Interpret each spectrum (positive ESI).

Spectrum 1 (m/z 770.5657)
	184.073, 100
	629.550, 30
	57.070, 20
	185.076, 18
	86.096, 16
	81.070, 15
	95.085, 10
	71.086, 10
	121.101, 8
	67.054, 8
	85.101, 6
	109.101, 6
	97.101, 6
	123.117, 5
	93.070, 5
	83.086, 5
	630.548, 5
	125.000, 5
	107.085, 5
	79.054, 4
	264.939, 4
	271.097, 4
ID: Level 4: C43H81NO8P+. Retention time: 543 s.
Peaks: 57.070: C4H9+; 67.054: C5H7+; 71.086: C5H11+; 79.054: C6H7+; 81.070: C6H9+; 83.086: C6H11+; 85.101: C6H13+; 86.096: C5H12N+; 93.070: C7H9+; 95.085: C7H11+; 97.101: C7H13+; 107.085: C8H11+; 109.101: C8H13+; 121.101: C9H13+; 123.117: C9H15+; 125.000: C2H6O4P+; 184.073: C5H15NO4P+; 271.097: C16H15O4+; 629.550: C41H73O4+

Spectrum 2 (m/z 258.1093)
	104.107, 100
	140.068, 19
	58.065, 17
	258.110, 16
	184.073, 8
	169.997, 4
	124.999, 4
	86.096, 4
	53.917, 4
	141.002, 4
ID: The ion is C8H21NO6P+. Likely class: Glycerophospholipids. Retention time: 46 s.
Peaks: 58.065: C3H8N+; 104.107: C5H14NO+; 184.073: C5H15NO4P+ (loss of C3H6O2); 258.110: precursor

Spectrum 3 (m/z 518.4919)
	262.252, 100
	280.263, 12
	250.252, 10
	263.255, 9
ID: The ion is C34H64NO2+. Likely class: Sphingolipids. Retention time: 595 s.
Peaks: 250.252: C17H32N+; 262.252: C18H32N+; 280.263: C18H34NO+

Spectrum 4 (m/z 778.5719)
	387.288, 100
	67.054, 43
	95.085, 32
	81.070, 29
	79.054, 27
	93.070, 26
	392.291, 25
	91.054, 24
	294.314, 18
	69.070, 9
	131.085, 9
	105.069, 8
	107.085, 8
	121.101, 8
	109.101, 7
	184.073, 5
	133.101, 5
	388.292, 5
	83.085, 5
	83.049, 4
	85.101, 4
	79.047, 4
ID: C45H81NO7P+; most likely C45H80NO7P as [M+H]+. No structure assigned. Likely class: Glycerophospholipids. Retention time: 543 s.
Peaks: 67.054: C5H7+; 69.070: C5H9+; 79.054: C6H7+; 81.070: C6H9+; 83.049: C5H7O+; 83.085: C6H11+; 85.101: C6H13+; 91.054: C7H7+; 93.070: C7H9+; 95.085: C7H11+; 105.069: C8H9+; 107.085: C8H11+; 109.101: C8H13+; 121.101: C9H13+; 131.085: C10H11+; 133.101: C10H13+; 184.073: C5H15NO4P+; 294.314: C20H40N+; 387.288: C25H39O3+; 392.291: C20H43NO4P+

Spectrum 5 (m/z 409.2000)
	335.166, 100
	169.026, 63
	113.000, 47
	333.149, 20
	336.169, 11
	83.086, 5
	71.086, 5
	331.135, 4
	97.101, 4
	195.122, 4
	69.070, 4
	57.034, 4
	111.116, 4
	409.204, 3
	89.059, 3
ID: Not annotated. Retention time: 446 s.

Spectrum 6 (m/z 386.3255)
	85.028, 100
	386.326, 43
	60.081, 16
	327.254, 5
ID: The ion is C22H44NO4+. Retention time: 384 s.
Peaks: 60.081: C3H10N+; 85.028: C4H5O2+; 386.326: precursor

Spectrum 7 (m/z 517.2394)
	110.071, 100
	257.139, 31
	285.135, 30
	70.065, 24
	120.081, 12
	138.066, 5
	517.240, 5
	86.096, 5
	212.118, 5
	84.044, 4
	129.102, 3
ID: C24H33N6O7+; most likely C24H32N6O7 as [M+H]+. No structure assigned. Retention time: 140 s.
Candidates for C24H32N6O7 [M+H]+, with the chance of each: CC(C)C(NC(=O)C(Cc1ccccc1)NC(=O)C(N)Cc1cnc[nH]1)C(=O)NC(CC(=O)O)C(=O)O (in silico), p=10%; CC(C)C(NC(=O)C(CC(=O)O)NC(=O)C(Cc1ccccc1)NC(=O)C(N)Cc1cnc[nH]1)C(=O)O (in silico), p=8%; other, p=82%
Peaks: 70.065: C4H8N+; 86.096: C5H12N+; 110.071: C5H8N3+; 120.081: C8H10N+; 138.066: C6H8N3O+; 212.118: C13H14N3+; 257.139: C14H17N4O+; 285.135: C15H17N4O2+; 517.240: precursor

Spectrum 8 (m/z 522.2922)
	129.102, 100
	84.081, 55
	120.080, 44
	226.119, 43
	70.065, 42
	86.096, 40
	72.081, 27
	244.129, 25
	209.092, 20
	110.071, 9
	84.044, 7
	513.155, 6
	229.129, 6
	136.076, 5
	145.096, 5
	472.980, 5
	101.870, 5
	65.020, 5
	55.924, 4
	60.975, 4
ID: C25H40N5O7+; most likely C25H39N5O7 as [M+H]+. No structure assigned. Retention time: 187 s.
Candidates for C25H39N5O7 [M+H]+, with the chance of each: CC(C)CC(NC(=O)C(Cc1ccccc1)NC(=O)C(CCCCN)NC(=O)C(N)CC(=O)O)C(=O)O (in silico), p=5%; CCC(C)C(NC(=O)C(Cc1ccccc1)NC(=O)C(CCCCN)NC(=O)C(N)CC(=O)O)C(=O)O (in silico), p=5%; other, p=90%
Peaks: 70.065: C4H8N+; 72.081: C4H10N+; 84.044: C4H6NO+; 84.081: C5H10N+; 86.096: C5H12N+; 110.071: C5H8N3+; 120.080: C8H10N+; 129.102: C6H13N2O+; 136.076: C8H10NO+; 145.096: C6H13N2O2+; 209.092: C10H13N2O3+; 226.119: C10H16N3O3+; 229.129: C9H17N4O3+; 244.129: C10H18N3O4+

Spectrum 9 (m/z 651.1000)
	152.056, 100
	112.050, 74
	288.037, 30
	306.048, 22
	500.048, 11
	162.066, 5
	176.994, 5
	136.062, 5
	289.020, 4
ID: Unknown. Retention time: 24 s.

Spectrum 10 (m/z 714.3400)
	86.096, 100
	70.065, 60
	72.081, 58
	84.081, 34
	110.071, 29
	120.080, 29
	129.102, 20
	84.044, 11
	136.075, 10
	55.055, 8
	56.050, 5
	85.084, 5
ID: Level 4: C38H44FN7O6 | [M+H]+. Retention time: 352 s.
Peaks: 55.055: C4H7+; 56.050: C3H6N+; 70.065: C4H8N+; 72.081: C4H10N+; 84.044: C4H6NO+; 84.081: C5H10N+; 86.096: C5H12N+; 110.071: C5H8N3+; 120.080: C8H10N+; 129.102: C6H13N2O+

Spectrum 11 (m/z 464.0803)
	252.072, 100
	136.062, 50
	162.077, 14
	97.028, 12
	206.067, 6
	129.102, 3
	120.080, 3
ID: 2-[[9-[(2S,3S,4R,5R)-3,4-dihydroxy-5-(phosphonooxymethyl)oxolan-2-yl]purin-6-yl]amino]butanedioic acid, C14H18N5O11P, [M+H]+, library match (level 2). SMILES O=C(O)CC(Nc1ncnc2c1ncn2C1OC(COP(=O)(O)O)C(O)C1O)C(=O)O. Retention time: 23 s.
Peaks: 97.028: C5H5O2+; 136.062: C5H6N5+ protonated adenine; 162.077: C7H8N5+; 206.067: C8H8N5O2+; 252.072: C9H10N5O4+ (*n1cnc2c(NC(CC(=O)O)C(=O)O)ncnc21)

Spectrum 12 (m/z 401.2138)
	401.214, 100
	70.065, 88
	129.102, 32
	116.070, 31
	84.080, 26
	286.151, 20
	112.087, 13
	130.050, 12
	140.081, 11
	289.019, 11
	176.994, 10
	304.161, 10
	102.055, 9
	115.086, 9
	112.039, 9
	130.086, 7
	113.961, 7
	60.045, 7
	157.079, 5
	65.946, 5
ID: C16H29N6O6+; most likely C16H28N6O6 as [M+H]+. No structure assigned. Retention time: 25 s.
Peaks: 60.045: C2H6NO+; 70.065: C4H8N+; 84.080: C5H10N+; 102.055: C4H8NO2+; 112.039: C5H6NO2+; 112.087: C5H10N3+; 115.086: C5H11N2O+; 116.070: C5H10NO2+; 129.102: C6H13N2O+; 130.050: C5H8NO3+; 130.086: C6H12NO2+; 140.081: C6H10N3O+; 286.151: C11H20N5O4+; 304.161: C11H22N5O5+ (loss of C5H7NO); 401.214: precursor

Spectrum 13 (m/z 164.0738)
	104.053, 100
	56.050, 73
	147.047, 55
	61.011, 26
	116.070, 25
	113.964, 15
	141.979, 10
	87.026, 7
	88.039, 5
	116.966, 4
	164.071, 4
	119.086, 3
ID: [M+H]+ of Methionine methyl ester (C6H13NO2S); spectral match. COC(=O)C(N)CCSC. Retention time: 200 s.
Peaks: 56.050: C3H6N+; 61.011: C2H5S+; 87.026: C4H7S+ (loss of C2H7NO2); 88.039: C3H6NO2+ (loss of C3H8S); 104.053: C4H10NS+ (loss of C2H4O2); 116.070: C5H10NO2+ (loss of CH4S); 147.047: C6H11O2S+ (loss of NH3)

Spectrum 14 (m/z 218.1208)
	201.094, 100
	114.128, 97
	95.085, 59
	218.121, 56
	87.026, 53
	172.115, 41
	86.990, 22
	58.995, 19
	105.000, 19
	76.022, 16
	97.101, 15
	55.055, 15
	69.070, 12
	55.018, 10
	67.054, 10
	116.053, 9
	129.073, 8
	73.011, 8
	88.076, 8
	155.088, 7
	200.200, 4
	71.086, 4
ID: C10H20NO2S+; most likely C10H19NO2S as [M+H]+. No structure assigned. Likely class: Carboxylic acids and derivatives. Retention time: 206 s.
Candidates for C10H19NO2S [M+H]+, with the chance of each: 2-hexyl-1,3-thiazolidine-4-carboxylic acid, CCCCCCC1NC(C(=O)O)CS1, p=38%; other, p=62%
Peaks: 55.018: C3H3O+; 55.055: C4H7+; 58.995: C2H3S+; 67.054: C5H7+; 69.070: C5H9+; 71.086: C5H11+; 73.011: C3H5S+; 76.022: C2H6NS+; 86.990: C3H3OS+; 87.026: C4H7S+; 88.076: C4H10NO+; 95.085: C7H11+; 97.101: C7H13+; 105.000: C3H5O2S+; 114.128: C7H16N+; 116.053: C5H10NS+; 129.073: C7H13S+ (loss of C3H7NO2); 155.088: C9H15S+ (loss of CH5NO2); 172.115: C9H18NS+ (loss of CH2O2); 201.094: C10H17O2S+ (loss of NH3); 218.121: precursor

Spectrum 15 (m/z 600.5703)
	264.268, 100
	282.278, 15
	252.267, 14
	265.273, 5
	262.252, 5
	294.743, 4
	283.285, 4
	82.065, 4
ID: Cer 18:1;O2/22:2, C40H75NO3, [M+H-H2O]+; ceramide by its class-specific fragments. Retention time: 670 s.
Peaks: 252.267: C17H34N+; 262.252: C18H32N+; 264.268: C18H34N+; 282.278: C18H36NO+

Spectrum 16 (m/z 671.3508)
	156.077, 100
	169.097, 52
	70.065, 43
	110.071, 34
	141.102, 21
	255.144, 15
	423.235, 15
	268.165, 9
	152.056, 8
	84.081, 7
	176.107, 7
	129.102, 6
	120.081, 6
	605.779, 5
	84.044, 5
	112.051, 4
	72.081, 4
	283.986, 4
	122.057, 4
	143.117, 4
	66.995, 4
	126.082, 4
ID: C32H47N8O8+; most likely C32H46N8O8 as [M+H]+. No structure assigned. Retention time: 148 s.
Candidates for C32H46N8O8 [M+H]+, with the chance of each: CC(NC(=O)C1CCCN1C(=O)C(Cc1ccccc1)NC(=O)C(N)C(C)O)C(=O)NC(C(=O)NC(Cc1cnc[nH]1)C(=O)O)C(C)C (in silico), p=11%; CC(NC(=O)C1CCCN1C(=O)C(NC(=O)C(N)Cc1ccccc1)C(C)O)C(=O)NC(C(=O)NC(Cc1cnc[nH]1)C(=O)O)C(C)C (in silico), p=4%; other, p=85%
Peaks: 70.065: C4H8N+; 72.081: C4H10N+; 84.044: C4H6NO+; 84.081: C5H10N+; 110.071: C5H8N3+; 112.051: C4H6N3O+; 120.081: C8H10N+; 129.102: C6H13N2O+; 141.102: C7H13N2O+; 156.077: C6H10N3O2+; 169.097: C8H13N2O2+; 176.107: C11H14NO+; 268.165: C13H22N3O3+; 423.235: C19H31N6O5+

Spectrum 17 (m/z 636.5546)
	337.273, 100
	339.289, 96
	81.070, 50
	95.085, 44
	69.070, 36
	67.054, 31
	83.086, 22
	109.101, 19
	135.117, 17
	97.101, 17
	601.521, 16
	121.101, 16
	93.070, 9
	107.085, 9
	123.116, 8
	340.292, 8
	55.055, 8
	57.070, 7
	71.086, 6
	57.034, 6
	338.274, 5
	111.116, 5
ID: Lipid: DG 18:1_18:2 (C39H70O5, [M+NH4]+). Double-bond positions are not determined. Retention time: 656 s.
Peaks: 55.055: C4H7+; 57.034: C3H5O+; 57.070: C4H9+; 67.054: C5H7+; 69.070: C5H9+; 71.086: C5H11+; 81.070: C6H9+; 83.086: C6H11+; 93.070: C7H9+; 95.085: C7H11+; 97.101: C7H13+; 107.085: C8H11+; 109.101: C8H13+; 111.116: C8H15+; 121.101: C9H13+; 123.116: C9H15+; 135.117: C10H15+; 337.273: C21H37O3+; 339.289: C21H39O3+

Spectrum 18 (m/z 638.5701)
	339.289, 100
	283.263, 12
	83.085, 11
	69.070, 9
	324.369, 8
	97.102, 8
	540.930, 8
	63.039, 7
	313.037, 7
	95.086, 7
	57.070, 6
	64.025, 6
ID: C39H76NO5+; most likely C39H72O5 as [M+NH4]+. No structure assigned. Likely class: Glycerolipids. Retention time: 696 s.
Peaks: 57.070: C4H9+; 69.070: C5H9+; 83.085: C6H11+; 95.086: C7H11+; 97.102: C7H13+; 283.263: C18H35O2+; 339.289: C21H39O3+

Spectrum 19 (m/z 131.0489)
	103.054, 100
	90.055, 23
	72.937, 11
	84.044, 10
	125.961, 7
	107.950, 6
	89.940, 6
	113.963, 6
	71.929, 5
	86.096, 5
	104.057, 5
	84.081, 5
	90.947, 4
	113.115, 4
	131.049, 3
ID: The ion is C9H7O+. Retention time: 30 s.
Candidates for C9H8O2 [M+H-H2O]+, with the chance of each: Cinnamic acid, O=C(O)C=Cc1ccccc1, p=14%; other, p=86%
Peaks: 103.054: C8H7+ (loss of CO); 131.049: precursor

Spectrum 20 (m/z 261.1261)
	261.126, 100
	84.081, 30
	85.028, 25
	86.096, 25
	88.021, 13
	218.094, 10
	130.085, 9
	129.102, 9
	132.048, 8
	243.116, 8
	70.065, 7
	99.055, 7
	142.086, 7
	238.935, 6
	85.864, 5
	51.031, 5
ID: Best ion formula, uncertain: C11H21N2O3S+. Retention time: 32 s.
Peaks: 70.065: C4H8N+; 84.081: C5H10N+; 85.028: C4H5O2+; 86.096: C5H12N+; 88.021: C3H6NS+; 99.055: C4H7N2O+; 129.102: C6H13N2O+; 130.085: C6H12NO2+; 132.048: C5H10NOS+; 142.086: C7H12NO2+; 243.116: C11H19N2O2S+ (loss of H2O); 261.126: precursor

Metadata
Organism: Mus musculus
Instrument: Q Exactive
Preparation in this study: Organ samples extracted and analysed by untargeted LC-MS/MS on a Q Exactive, MS1 scan range m/z 100-1500.
Material: thymus
Sex: female
Title: ABX 3D Mouse Plates 22-28
MassIVE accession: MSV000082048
